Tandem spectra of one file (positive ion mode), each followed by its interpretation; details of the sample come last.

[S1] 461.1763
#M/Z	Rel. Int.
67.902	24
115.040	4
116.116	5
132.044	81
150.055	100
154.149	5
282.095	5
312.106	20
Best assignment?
Unassigned. RT 1.9 min.

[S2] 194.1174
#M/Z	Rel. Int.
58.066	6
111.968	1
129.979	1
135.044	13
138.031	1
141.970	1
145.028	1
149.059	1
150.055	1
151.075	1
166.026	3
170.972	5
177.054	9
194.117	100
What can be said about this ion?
Likely formula C11H15NO2 ([M+H]+, ion C11H16NO2+). Estimated probability 0.90. RT 3.9 min.
Possible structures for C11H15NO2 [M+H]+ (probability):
  1,3-Benzodioxolylbutanamine, CCC(N)Cc1ccc2c(c1)OCO2 (0.10)
  other (0.90)
Annotated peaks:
  58.066 = C3H8N+ (C8H8O2 lost)
  135.044 = C8H7O2+ (C3H9N lost)
  149.059 = C9H9O2+ (C2H7N lost)
  150.055 = C8H8NO2+ (C3H8 lost)
  151.075 = C9H11O2+ (C2H5N lost)
  194.117 = C11H16NO2+ (precursor)

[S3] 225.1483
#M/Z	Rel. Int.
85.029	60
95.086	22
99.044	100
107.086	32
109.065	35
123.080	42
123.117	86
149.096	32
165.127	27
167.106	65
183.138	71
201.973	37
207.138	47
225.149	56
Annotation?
Ion formula C13H21O3+; adduct and structure open. Estimated probability 1.00. RT 5.2 min.
Annotated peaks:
  85.029 = C4H5O2+ (C9H16O lost)
  95.086 = C7H11+ (C6H10O3 lost)
  99.044 = C5H7O2+ (C8H14O lost)
  107.086 = C8H11+ (C5H10O3 lost)
  109.065 = C7H9O+ (C6H12O2 lost)
  123.080 = C8H11O+ (C5H10O2 lost)
  123.117 = C9H15+ (C4H6O3 lost)
  149.096 = C10H13O+ (C3H8O2 lost)
  165.127 = C11H17O+ (C2H4O2 lost)
  167.106 = C10H15O2+ (C3H6O lost)
  183.138 = C11H19O2+ (C2H2O lost)
  207.138 = C13H19O2+ (H2O lost)
  225.149 = C13H21O3+ (precursor)

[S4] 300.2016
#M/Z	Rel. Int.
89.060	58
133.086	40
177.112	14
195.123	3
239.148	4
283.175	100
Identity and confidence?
Best structure, with high confidence: Hexaethylene glycol, OCCOCCOCCOCCOCCOCCO (C12H26O7, [M+NH4]+). Estimated probability 0.94. RT 2.5 min.
Possible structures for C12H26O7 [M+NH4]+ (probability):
  Hexaethylene glycol, OCCOCCOCCOCCOCCOCCO (0.94)
  other (0.06)
Annotated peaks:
  89.060 = C4H9O2+ (*CCOCCO)
  133.086 = C6H13O3+ (*CCOCCOCCO)
  283.175 = C12H27O7+ (NH3 lost)

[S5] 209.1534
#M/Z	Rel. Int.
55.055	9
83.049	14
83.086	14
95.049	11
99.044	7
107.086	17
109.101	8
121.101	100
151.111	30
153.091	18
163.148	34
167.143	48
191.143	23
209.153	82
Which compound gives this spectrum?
Ion formula C13H21O2+; adduct and structure open. Estimated probability 1.00. RT 3.0 min.
Annotated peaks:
  55.055 = C4H7+ (C9H14O2 lost)
  83.049 = C5H7O+ (C8H14O lost)
  83.086 = C6H11+ (C7H10O2 lost)
  95.049 = C6H7O+ (C7H14O lost)
  99.044 = C5H7O2+ (C8H14 lost)
  107.086 = C8H11+ (C5H10O2 lost)
  109.101 = C8H13+ (C5H8O2 lost)
  121.101 = C9H13+ (C4H8O2 lost)
  151.111 = C10H15O+ (C3H6O lost)
  153.091 = C9H13O2+ (C4H8 lost)
  163.148 = C12H19+ (CH2O2 lost)
  167.143 = C11H19O+ (C2H2O lost)
  191.143 = C13H19O+ (H2O lost)
  209.153 = C13H21O2+ (precursor)

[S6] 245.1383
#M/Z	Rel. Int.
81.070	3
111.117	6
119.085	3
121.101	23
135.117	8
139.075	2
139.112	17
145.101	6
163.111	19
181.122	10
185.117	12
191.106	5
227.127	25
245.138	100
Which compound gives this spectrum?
Likely formula C12H20O5 ([M+H]+, ion C12H21O5+). Estimated probability 0.93. RT 7.9 min.
Possible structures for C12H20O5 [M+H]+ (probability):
  Pandangolide 1a, CC1CCCCCC(O)C(=O)C(O)CC(=O)O1 (0.09)
  6-[5-(carboxymethyl)oxolan-2-yl]hexanoic acid, O=C(O)CCCCCC1CCC(CC(=O)O)O1 (0.05)
  O=C(O)CCCCCCCC1OC(=O)CC1O (0.03)
  other (0.83)
Annotated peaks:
  81.070 = C6H9+ (C6H12O5 lost)
  111.117 = C8H15+ (C4H6O5 lost)
  119.085 = C9H11+ (C3H10O5 lost)
  121.101 = C9H13+ (C3H8O5 lost)
  135.117 = C10H15+ (C2H6O5 lost)
  139.075 = C8H11O2+ (C4H10O3 lost)
  139.112 = C9H15O+ (C3H6O4 lost)
  145.101 = C11H13+ (CH8O5 lost)
  163.111 = C11H15O+ (CH6O4 lost)
  181.122 = C11H17O2+ (CH2O2 + H2O lost)
  185.117 = C10H17O3+ (C2H4O2 lost)
  191.106 = C12H15O2+ (3 H2O lost)
  227.127 = C12H19O4+ (H2O lost)
  245.138 = C12H21O5+ (precursor)

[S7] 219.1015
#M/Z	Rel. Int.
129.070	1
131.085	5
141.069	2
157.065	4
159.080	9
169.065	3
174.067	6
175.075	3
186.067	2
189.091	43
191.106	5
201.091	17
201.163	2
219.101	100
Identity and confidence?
Ion formula C13H15O3+; adduct and structure open. Estimated probability 1.00. RT 6.5 min.
Annotated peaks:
  131.085 = C10H11+ (C3H4O3 lost)
  141.069 = C11H9+ (C2H6O3 lost)
  157.065 = C11H9O+ (C2H6O2 lost)
  159.080 = C11H11O+ (C2H4O2 lost)
  169.065 = C12H9O+ (CH6O2 lost)
  174.067 = C11H10O2+•
  175.075 = C11H11O2+ (C2H4O lost)
  189.091 = C12H13O2+ (CH2O lost)
  191.106 = C12H15O2+ (CO lost)
  201.091 = C13H13O2+ (H2O lost)
  219.101 = C13H15O3+ (precursor)

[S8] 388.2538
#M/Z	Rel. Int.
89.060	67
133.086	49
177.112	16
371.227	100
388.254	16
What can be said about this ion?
Best structure, with high confidence: Octaethylene glycol, OCCOCCOCCOCCOCCOCCOCCOCCO (C16H34O9, [M+NH4]+). Estimated probability 0.92. RT 5.0 min.
Possible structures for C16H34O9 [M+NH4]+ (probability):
  Octaethylene glycol, OCCOCCOCCOCCOCCOCCOCCOCCO (0.92)
  other (0.08)
Annotated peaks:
  89.060 = C4H9O2+ (*CCOCCO)
  133.086 = C6H13O3+ (*CCOCCOCCO)
  177.112 = C8H17O4+ (*CCOCCOCCOCCO)
  371.227 = C16H35O9+ (NH3 lost)
  388.254 = C16H38NO9+ (precursor)

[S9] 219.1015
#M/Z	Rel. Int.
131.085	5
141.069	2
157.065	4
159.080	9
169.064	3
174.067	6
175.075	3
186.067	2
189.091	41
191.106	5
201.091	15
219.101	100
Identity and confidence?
Ion formula C13H15O3+; adduct and structure open. Estimated probability 1.00. RT 7.1 min.
Annotated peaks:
  131.085 = C10H11+ (C3H4O3 lost)
  141.069 = C11H9+ (C2H6O3 lost)
  157.065 = C11H9O+ (C2H6O2 lost)
  159.080 = C11H11O+ (C2H4O2 lost)
  169.064 = C12H9O+ (CH6O2 lost)
  174.067 = C11H10O2+•
  175.075 = C11H11O2+ (C2H4O lost)
  189.091 = C12H13O2+ (CH2O lost)
  191.106 = C12H15O2+ (CO lost)
  201.091 = C13H13O2+ (H2O lost)
  219.101 = C13H15O3+ (precursor)

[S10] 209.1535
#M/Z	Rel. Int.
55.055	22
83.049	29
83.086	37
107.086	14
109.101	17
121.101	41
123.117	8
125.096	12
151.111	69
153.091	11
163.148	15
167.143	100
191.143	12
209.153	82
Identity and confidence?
Ion formula C13H21O2+; adduct and structure open. Estimated probability 1.00. RT 2.2 min.
Annotated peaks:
  55.055 = C4H7+ (C9H14O2 lost)
  83.049 = C5H7O+ (C8H14O lost)
  83.086 = C6H11+ (C7H10O2 lost)
  107.086 = C8H11+ (C5H10O2 lost)
  109.101 = C8H13+ (C5H8O2 lost)
  121.101 = C9H13+ (C4H8O2 lost)
  123.117 = C9H15+ (C4H6O2 lost)
  125.096 = C8H13O+ (C5H8O lost)
  151.111 = C10H15O+ (C3H6O lost)
  153.091 = C9H13O2+ (C4H8 lost)
  163.148 = C12H19+ (CH2O2 lost)
  167.143 = C11H19O+ (C2H2O lost)
  191.143 = C13H19O+ (H2O lost)
  209.153 = C13H21O2+ (precursor)

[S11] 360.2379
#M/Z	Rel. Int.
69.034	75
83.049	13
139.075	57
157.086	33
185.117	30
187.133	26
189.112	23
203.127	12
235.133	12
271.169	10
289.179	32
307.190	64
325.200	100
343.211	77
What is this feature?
Likely formula C18H30O6 ([M+NH4]+, ion C18H34NO6+). Estimated probability 0.97. RT 9.3 min.
Annotated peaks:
  69.034 = C4H5O+
  83.049 = C5H7O+
  139.075 = C8H11O2+
  157.086 = C8H13O3+
  185.117 = C10H17O3+ (C8H17NO3 lost)
  187.133 = C10H19O3+ (C8H15NO3 lost)
  189.112 = C9H17O4+ (C9H17NO2 lost)
  203.127 = C10H19O4+ (C8H15NO2 lost)
  271.169 = C18H23O2+ (H11NO4 lost)
  289.179 = C18H25O3+ (H9NO3 lost)
  307.190 = C18H27O4+ (2 H2O + NH3 lost)
  325.200 = C18H29O5+ (H2O + NH3 lost)
  343.211 = C18H31O6+ (NH3 lost)

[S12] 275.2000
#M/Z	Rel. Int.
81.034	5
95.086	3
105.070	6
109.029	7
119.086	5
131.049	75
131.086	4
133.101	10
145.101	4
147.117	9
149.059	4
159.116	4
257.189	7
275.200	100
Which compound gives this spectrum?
Ion formula C18H27O2+; adduct and structure open. Estimated probability 0.99. RT 9.1 min.
Annotated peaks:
  81.034 = C5H5O+ (C13H22O lost)
  95.086 = C7H11+ (C11H16O2 lost)
  105.070 = C8H9+ (C10H18O2 lost)
  109.029 = C6H5O2+ (C12H22 lost)
  119.086 = C9H11+ (C9H16O2 lost)
  131.049 = C9H7O+ (C9H20O lost)
  131.086 = C10H11+ (C8H16O2 lost)
  133.101 = C10H13+ (C8H14O2 lost)
  145.101 = C11H13+ (C7H14O2 lost)
  147.117 = C11H15+ (C7H12O2 lost)
  149.059 = C9H9O2+ (C9H18 lost)
  159.116 = C12H15+ (C6H12O2 lost)
  257.189 = C18H25O+ (H2O lost)
  275.200 = C18H27O2+ (precursor)

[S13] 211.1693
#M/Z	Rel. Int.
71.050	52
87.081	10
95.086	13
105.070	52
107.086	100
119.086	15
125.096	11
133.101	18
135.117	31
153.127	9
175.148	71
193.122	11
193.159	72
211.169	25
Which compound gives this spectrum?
Likely formula C13H22O2 ([M+H]+, ion C13H23O2+). Estimated probability 0.90. RT 8.6 min.
Possible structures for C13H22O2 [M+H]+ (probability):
  CC(=O)CCC=C(C)CCC(=O)C(C)C (in silico) (0.09)
  C=C1CCC(O)C(C)(C)C1CCC(C)=O (0.07)
  4-(4-hydroxy-2,6,6-trimethylcyclohexen-1-yl)butan-2-one, CC(=O)CCC1=C(C)CC(O)CC1(C)C (0.04)
  other (0.80)
Annotated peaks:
  71.050 = C4H7O+ (C9H16O lost)
  87.081 = C5H11O+ (C8H12O lost)
  95.086 = C7H11+ (C6H12O2 lost)
  105.070 = C8H9+ (C5H14O2 lost)
  107.086 = C8H11+ (C5H12O2 lost)
  125.096 = C8H13O+ (C5H10O lost)
  133.101 = C10H13+ (C3H10O2 lost)
  135.117 = C10H15+ (C3H8O2 lost)
  153.127 = C10H17O+ (C3H6O lost)
  175.148 = C13H19+ (2 H2O lost)
  193.159 = C13H21O+ (H2O lost)
  211.169 = C13H23O2+ (precursor)

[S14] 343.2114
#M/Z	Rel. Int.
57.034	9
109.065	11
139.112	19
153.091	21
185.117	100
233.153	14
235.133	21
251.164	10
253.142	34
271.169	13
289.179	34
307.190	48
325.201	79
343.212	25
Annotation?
Ion formula C18H31O6+; adduct and structure open. Estimated probability 0.98. RT 9.5 min.
Annotated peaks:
  57.034 = C3H5O+
  109.065 = C7H9O+
  139.112 = C9H15O+
  153.091 = C9H13O2+ (C9H18O4 lost)
  185.117 = C10H17O3+ (C8H14O3 lost)
  233.153 = C15H21O2+ (C3H10O4 lost)
  251.164 = C15H23O3+ (C3H8O3 lost)
  271.169 = C18H23O2+ (H8O4 lost)
  289.179 = C18H25O3+ (3 H2O lost)
  307.190 = C18H27O4+ (2 H2O lost)
  325.201 = C18H29O5+ (H2O lost)
  343.212 = C18H31O6+ (precursor)

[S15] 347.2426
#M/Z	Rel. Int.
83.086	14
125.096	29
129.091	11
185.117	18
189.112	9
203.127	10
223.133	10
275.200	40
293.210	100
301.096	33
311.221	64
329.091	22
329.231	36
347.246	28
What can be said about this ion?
Likely formula C18H34O6 ([M+H]+, ion C18H35O6+). Estimated probability 0.97. RT 8.8 min.
Annotated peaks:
  83.086 = C6H11+
  125.096 = C8H13O+
  129.091 = C7H13O2+
  185.117 = C10H17O3+ (C8H18O3 lost)
  189.112 = C9H17O4+ (C9H18O2 lost)
  203.127 = C10H19O4+ (C8H16O2 lost)
  275.200 = C18H27O2+ (H8O4 lost)
  293.210 = C18H29O3+ (3 H2O lost)
  311.221 = C18H31O4+ (2 H2O lost)
  347.246 = C18H35O6+ (precursor)

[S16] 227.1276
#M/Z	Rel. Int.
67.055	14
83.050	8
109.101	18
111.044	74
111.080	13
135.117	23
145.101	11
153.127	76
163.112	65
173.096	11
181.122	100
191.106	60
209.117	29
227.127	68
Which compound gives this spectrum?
Ion formula C12H19O4+; adduct and structure open. Estimated probability 1.00. RT 8.4 min.
Annotated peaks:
  67.055 = C5H7+ (C7H12O4 lost)
  83.050 = C5H7O+ (C7H12O3 lost)
  109.101 = C8H13+ (C4H6O4 lost)
  111.044 = C6H7O2+ (C6H12O2 lost)
  111.080 = C7H11O+ (C5H8O3 lost)
  135.117 = C10H15+ (C2H4O4 lost)
  145.101 = C11H13+ (CH6O4 lost)
  153.127 = C10H17O+ (C2H2O3 lost)
  163.112 = C11H15O+ (CH2O2 + H2O lost)
  173.096 = C12H13O+ (3 H2O lost)
  181.122 = C11H17O2+ (CH2O2 lost)
  191.106 = C12H15O2+ (2 H2O lost)
  209.117 = C12H17O3+ (H2O lost)
  227.127 = C12H19O4+ (precursor)

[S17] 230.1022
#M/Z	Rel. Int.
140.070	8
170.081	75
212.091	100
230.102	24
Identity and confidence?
Ion formula C10H16NO5+; adduct and structure open. Estimated probability 1.00. RT 1.7 min.
Annotated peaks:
  140.070 = C7H10NO2+ (C3H6O3 lost)
  170.081 = C8H12NO3+ (C2H4O2 lost)
  212.091 = C10H14NO4+ (H2O lost)
  230.102 = C10H16NO5+ (precursor)

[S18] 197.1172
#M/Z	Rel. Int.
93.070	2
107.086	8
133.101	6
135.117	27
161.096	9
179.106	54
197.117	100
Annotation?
Putatively Loliolide (C11H16O3, [M+H]+): CC1(C)CC(O)CC2(C)OC(=O)C=C12. RT 7.3 min.
Annotated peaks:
  93.070 = C7H9+ (C4H8O3 lost)
  107.086 = C8H11+ (C3H6O3 lost)
  133.101 = C10H13+ (CH2O2 + H2O lost)
  135.117 = C10H15+ (CH2O3 lost)
  161.096 = C11H13O+ (2 H2O lost)
  179.106 = C11H15O2+ (H2O lost)
  197.117 = C11H17O3+ (precursor)

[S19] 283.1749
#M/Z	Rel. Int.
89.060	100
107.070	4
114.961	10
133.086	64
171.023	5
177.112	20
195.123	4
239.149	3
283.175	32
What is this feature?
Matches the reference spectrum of Hexaethylene glycol. Formula C12H26O7, ion [M+H]+, structure OCCOCCOCCOCCOCCOCCO. Regioisomers cannot be ruled out by MS2. RT 2.5 min.
Annotated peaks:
  89.060 = C4H9O2+ (*CCOCCO)
  133.086 = C6H13O3+ (*CCOCCOCCO)
  177.112 = C8H17O4+ (*CCOCCOCCOCCO)
  195.123 = C8H19O5+ (*OCCOCCOCCOCCO)
  239.149 = C10H23O6+ (C2H4O lost)
  283.175 = C12H27O7+ (precursor)

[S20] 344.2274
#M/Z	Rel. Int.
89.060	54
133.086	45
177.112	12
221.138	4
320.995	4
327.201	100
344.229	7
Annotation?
Best structure, with high confidence: heptaethylene glycol, OCCOCCOCCOCCOCCOCCOCCO (C14H30O8, [M+NH4]+). Estimated probability 0.94. RT 3.5 min.
Possible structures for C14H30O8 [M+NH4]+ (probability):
  heptaethylene glycol, OCCOCCOCCOCCOCCOCCOCCO (0.94)
  other (0.06)
Annotated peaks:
  89.060 = C4H9O2+ (*CCOCCO)
  133.086 = C6H13O3+ (*CCOCCOCCO)
  177.112 = C8H17O4+ (*CCOCCOCCOCCO)
  327.201 = C14H31O8+ (NH3 lost)
  344.229 = C14H34NO8+ (precursor)

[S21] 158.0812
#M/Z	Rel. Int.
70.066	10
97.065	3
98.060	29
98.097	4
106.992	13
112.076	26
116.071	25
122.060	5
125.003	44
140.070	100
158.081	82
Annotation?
Likely formula C7H11NO3 ([M+H]+, ion C7H12NO3+). Estimated probability 0.92. RT 1.4 min.
Possible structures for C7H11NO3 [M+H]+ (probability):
  N-acetylproline, CC(=O)N1CCCC1C(=O)O (0.34)
  other (0.66)
Annotated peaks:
  70.066 = C4H8N+ (C3H4O3 lost)
  98.060 = C5H8NO+ (C2H4O2 lost)
  112.076 = C6H10NO+ (CH2O2 lost)
  116.071 = C5H10NO2+ (C2H2O lost)
  122.060 = C7H8NO+ (2 H2O lost)
  140.070 = C7H10NO2+ (H2O lost)
  158.081 = C7H12NO3+ (precursor)

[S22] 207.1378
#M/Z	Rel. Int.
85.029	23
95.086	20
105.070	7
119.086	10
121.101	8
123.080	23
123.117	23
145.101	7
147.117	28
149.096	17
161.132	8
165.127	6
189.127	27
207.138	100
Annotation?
Ion formula C13H19O2+; adduct and structure open. Estimated probability 1.00. RT 5.3 min.
Annotated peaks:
  85.029 = C4H5O2+ (C9H14 lost)
  95.086 = C7H11+ (C6H8O2 lost)
  105.070 = C8H9+ (C5H10O2 lost)
  119.086 = C9H11+ (C4H8O2 lost)
  121.101 = C9H13+ (C4H6O2 lost)
  123.080 = C8H11O+ (C5H8O lost)
  123.117 = C9H15+ (C4H4O2 lost)
  145.101 = C11H13+ (C2H6O2 lost)
  147.117 = C11H15+ (C2H4O2 lost)
  149.096 = C10H13O+ (C3H6O lost)
  161.132 = C12H17+ (CH2O2 lost)
  165.127 = C11H17O+ (C2H2O lost)
  189.127 = C13H17O+ (H2O lost)
  207.138 = C13H19O2+ (precursor)

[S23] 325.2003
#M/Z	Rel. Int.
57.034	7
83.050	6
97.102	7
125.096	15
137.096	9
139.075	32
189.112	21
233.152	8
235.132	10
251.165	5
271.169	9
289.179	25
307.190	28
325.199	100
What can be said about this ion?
Not annotated. RT 9.3 min.

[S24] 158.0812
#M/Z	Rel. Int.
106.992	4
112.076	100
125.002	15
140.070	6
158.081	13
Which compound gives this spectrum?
Ion formula C7H12NO3+; adduct and structure open. Estimated probability 1.00. RT 2.1 min.
Possible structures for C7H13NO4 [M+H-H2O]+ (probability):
  2-aminoheptanedioic acid, NC(CCCCC(=O)O)C(=O)O (0.26)
  other (0.74)
Annotated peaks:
  112.076 = C6H10NO+ (CH2O2 lost)
  140.070 = C7H10NO2+ (H2O lost)
  158.081 = C7H12NO3+ (precursor)

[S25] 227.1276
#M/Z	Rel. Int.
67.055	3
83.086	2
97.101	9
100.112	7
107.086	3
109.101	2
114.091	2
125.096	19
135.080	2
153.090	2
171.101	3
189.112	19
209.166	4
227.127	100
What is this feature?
Ion formula C12H19O4+; adduct and structure open. Estimated probability 1.00. RT 6.7 min.
Annotated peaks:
  67.055 = C5H7+ (C7H12O4 lost)
  83.086 = C6H11+ (C6H8O4 lost)
  97.101 = C7H13+ (C5H6O4 lost)
  107.086 = C8H11+ (C4H8O4 lost)
  109.101 = C8H13+ (C4H6O4 lost)
  125.096 = C8H13O+ (C4H6O3 lost)
  135.080 = C9H11O+ (C3H8O3 lost)
  153.090 = C9H13O2+ (C3H6O2 lost)
  171.101 = C9H15O3+ (C3H4O lost)
  189.112 = C9H17O4+ (C3H2 lost)
  227.127 = C12H19O4+ (precursor)

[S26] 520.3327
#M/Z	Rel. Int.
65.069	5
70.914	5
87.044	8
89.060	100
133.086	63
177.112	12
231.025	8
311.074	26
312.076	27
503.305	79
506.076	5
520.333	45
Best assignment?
Best structure, with high confidence: undecaethylene glycol, OCCOCCOCCOCCOCCOCCOCCOCCOCCOCCOCCO (C22H46O12, [M+NH4]+). Class: Organooxygen compounds. Estimated probability 0.91. RT 6.5 min.
Possible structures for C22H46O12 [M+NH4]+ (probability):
  undecaethylene glycol, OCCOCCOCCOCCOCCOCCOCCOCCOCCOCCOCCO (0.91)
  other (0.09)
Annotated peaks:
  87.044 = C4H7O2+
  89.060 = C4H9O2+ (*CCOCCO)
  133.086 = C6H13O3+ (*CCOCCOCCO)
  177.112 = C8H17O4+ (*CCOCCOCCOCCO)
  503.305 = C22H47O12+ (NH3 lost)
  520.333 = C22H50NO12+ (precursor)

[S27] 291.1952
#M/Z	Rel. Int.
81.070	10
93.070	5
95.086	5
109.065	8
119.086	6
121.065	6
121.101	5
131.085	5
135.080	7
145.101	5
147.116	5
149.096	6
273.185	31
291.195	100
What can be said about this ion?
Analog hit: FA 18:2;O3 | [M+H-2H2O]+ | delta -2.0157 | -H2. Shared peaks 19, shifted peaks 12. That gives C18H27O3+. The formula is firmer than the structure. RT 8.6 min.
Annotated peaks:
  81.070 = C6H9+
  93.070 = C7H9+ (C11H18O3 lost)
  95.086 = C7H11+ (C11H16O3 lost)
  109.065 = C7H9O+ (C11H18O2 lost)
  119.086 = C9H11+ (C9H16O3 lost)
  121.065 = C8H9O+ (C10H18O2 lost)
  121.101 = C9H13+ (C9H14O3 lost)
  131.085 = C10H11+ (C8H16O3 lost)
  135.080 = C9H11O+ (C9H16O2 lost)
  145.101 = C11H13+ (C7H14O3 lost)
  147.116 = C11H15+ (C7H12O3 lost)
  149.096 = C10H13O+ (C8H14O2 lost)
  273.185 = C18H25O2+ (H2O lost)
  291.195 = C18H27O3+ (precursor)

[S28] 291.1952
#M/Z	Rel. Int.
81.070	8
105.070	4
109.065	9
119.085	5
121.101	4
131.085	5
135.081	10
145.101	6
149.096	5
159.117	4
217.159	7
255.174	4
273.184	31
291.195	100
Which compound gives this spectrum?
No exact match. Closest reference: FA 18:2;O3 ([M+H-2H2O]+ 293.2111), shifted by -2.0157 (-H2). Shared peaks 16, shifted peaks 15. That gives C18H27O3+. Treat the relationship as a lead only. RT 8.1 min.
Annotated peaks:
  81.070 = C6H9+
  105.070 = C8H9+ (C10H18O3 lost)
  109.065 = C7H9O+ (C11H18O2 lost)
  119.085 = C9H11+ (C9H16O3 lost)
  121.101 = C9H13+ (C9H14O3 lost)
  131.085 = C10H11+ (C8H16O3 lost)
  135.081 = C9H11O+ (C9H16O2 lost)
  145.101 = C11H13+ (C7H14O3 lost)
  149.096 = C10H13O+ (C8H14O2 lost)
  159.117 = C12H15+ (C6H12O3 lost)
  255.174 = C18H23O+ (2 H2O lost)
  273.184 = C18H25O2+ (H2O lost)
  291.195 = C18H27O3+ (precursor)

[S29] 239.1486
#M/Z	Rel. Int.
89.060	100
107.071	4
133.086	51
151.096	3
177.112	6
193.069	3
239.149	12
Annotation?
Ion formula C10H23O6+; adduct and structure open. Class: Organooxygen compounds. Estimated probability 1.00. RT 1.8 min.
Annotated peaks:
  89.060 = C4H9O2+ (C6H14O4 lost)
  133.086 = C6H13O3+ (C4H10O3 lost)
  177.112 = C8H17O4+ (C2H6O2 lost)
  239.149 = C10H23O6+ (precursor)

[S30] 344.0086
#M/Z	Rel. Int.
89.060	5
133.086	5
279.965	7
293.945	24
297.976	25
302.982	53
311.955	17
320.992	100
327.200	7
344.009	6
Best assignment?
Not annotated. RT 5.4 min.

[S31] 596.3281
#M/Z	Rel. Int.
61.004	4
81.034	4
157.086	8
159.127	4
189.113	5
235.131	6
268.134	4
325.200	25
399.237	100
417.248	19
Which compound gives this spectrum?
No confident match or formula. RT 8.2 min.

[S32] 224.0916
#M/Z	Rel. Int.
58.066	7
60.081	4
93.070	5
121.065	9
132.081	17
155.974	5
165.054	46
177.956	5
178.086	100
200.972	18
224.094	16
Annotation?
Likely formula C11H13NO4 ([M+H]+, ion C11H14NO4+). Class: Carboxylic acids and derivatives. Estimated probability 0.96. RT 1.6 min.
Annotated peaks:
  58.066 = C3H8N+ (C8H6O4 lost)
  60.081 = C3H10N+ (C8H4O4 lost)
  93.070 = C7H9+ (C4H5NO4 lost)
  121.065 = C8H9O+ (C3H5NO3 lost)
  132.081 = C9H10N+ (C2H4O4 lost)
  165.054 = C9H9O3+ (C2H5NO lost)
  178.086 = C10H12NO2+ (CH2O2 lost)

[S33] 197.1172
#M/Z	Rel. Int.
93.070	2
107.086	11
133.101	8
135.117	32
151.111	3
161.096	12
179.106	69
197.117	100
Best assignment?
Loliolide, C11H16O3, [M+H]+, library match (level 2). SMILES CC1(C)CC(O)CC2(C)OC(=O)C=C12 Regioisomers cannot be ruled out by MS2. RT 6.8 min.
Annotated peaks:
  93.070 = C7H9+ (C4H8O3 lost)
  107.086 = C8H11+ (C3H6O3 lost)
  133.101 = C10H13+ (CH2O2 + H2O lost)
  135.117 = C10H15+ (CH2O3 lost)
  151.111 = C10H15O+ (CH2O2 lost)
  161.096 = C11H13O+ (2 H2O lost)
  179.106 = C11H15O2+ (H2O lost)
  197.117 = C11H17O3+ (precursor)

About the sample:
Sample origin: Solanum
Mass spectrometer: Q Exactive Plus
Preparation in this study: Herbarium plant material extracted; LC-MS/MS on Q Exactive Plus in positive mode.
Material: herbarium plant specimen
Method: positive mode, Q Exactive Plus
Dataset: RFA Herbarium Solanum samples 2018
